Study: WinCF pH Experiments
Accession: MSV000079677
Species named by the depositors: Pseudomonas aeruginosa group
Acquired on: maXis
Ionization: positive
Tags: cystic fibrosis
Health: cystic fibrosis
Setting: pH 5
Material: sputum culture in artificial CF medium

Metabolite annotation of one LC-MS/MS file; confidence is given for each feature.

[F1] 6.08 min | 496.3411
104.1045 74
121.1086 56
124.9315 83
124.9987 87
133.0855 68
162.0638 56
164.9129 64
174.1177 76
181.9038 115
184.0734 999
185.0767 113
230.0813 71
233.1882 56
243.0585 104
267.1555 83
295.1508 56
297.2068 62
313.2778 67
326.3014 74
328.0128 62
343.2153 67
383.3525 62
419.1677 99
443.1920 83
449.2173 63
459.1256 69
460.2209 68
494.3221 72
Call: The ion is C24H51NO7P+. Class: Glycerophospholipids.
Assigned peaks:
  124.9987 C2H6O4P+
  184.0734 C5H15NO4P+
  233.1882 C16H25O+

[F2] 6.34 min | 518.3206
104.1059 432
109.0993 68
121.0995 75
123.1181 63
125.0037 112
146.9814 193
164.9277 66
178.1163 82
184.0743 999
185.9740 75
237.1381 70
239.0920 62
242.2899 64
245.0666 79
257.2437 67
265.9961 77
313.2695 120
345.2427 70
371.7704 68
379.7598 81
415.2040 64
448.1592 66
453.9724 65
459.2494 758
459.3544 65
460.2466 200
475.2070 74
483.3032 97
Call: The ion is C24H50NNaO7P+.
Assigned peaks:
  104.1059 C5H14NO+
  146.9814 C2H5NaO4P+
  345.2427 C22H33O3+
  459.2494 C21H41NaO7P+ (loss of C3H9N)

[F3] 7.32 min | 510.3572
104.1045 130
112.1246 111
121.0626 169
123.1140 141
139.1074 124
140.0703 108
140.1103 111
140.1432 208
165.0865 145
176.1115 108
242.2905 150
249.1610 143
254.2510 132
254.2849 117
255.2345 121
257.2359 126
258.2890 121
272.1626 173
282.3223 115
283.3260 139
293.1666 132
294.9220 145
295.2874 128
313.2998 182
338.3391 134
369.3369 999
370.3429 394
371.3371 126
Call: [M+H]+ of LPE 20:0, C25H52NO7P (rule-based lipid annotation).
Assigned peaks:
  140.0703 C7H10NO2+
  140.1432 C9H18N+
  249.1610 C12H26O3P+
  254.2849 C17H36N+
  338.3391 C22H44NO+
  369.3369 C23H45O3+

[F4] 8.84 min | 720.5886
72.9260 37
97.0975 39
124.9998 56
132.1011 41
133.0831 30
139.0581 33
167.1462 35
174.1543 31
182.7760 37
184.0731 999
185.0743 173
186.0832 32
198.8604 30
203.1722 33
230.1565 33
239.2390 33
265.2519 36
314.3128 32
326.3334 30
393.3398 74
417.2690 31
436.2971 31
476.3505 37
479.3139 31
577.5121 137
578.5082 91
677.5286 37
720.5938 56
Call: ether phosphatidylcholine; PC O-32:0; C40H82NO7P; [M+H]+.
Assigned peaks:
  124.9998 C2H6O4P+
  132.1011 C6H14NO2+
  184.0731 C5H15NO4P+
  720.5938 C40H83NO7P+ (precursor)

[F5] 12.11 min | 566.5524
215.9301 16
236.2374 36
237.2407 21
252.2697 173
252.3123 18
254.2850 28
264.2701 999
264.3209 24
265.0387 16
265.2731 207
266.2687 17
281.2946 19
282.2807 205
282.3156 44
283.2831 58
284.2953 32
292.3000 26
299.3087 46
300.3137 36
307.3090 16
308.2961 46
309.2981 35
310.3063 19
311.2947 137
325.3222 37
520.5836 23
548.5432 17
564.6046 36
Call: Cer 18:1;O2/18:0, C36H71NO3, [M+H]+; ceramide by its class-specific fragments.
Assigned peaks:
  252.2697 C17H34N+
  282.2807 C18H36NO+
  282.3156 C19H40N+
  308.2961 C20H38NO+
  311.2947 C20H39O2+

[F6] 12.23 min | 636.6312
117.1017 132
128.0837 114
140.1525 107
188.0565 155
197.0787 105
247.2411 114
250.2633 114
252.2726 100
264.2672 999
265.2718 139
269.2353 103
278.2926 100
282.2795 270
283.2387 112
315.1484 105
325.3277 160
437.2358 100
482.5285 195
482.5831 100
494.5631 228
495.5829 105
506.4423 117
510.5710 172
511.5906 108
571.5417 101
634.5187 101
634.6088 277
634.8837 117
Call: Head-group and chain ions give ceramide: Cer 18:1;O2/23:0, C41H81NO3, [M+H]+.
Assigned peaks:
  247.2411 C18H31+
  264.2672 C18H34N+
  282.2795 C18H36NO+
  482.5285 C32H68NO+
  494.5631 C34H72N+
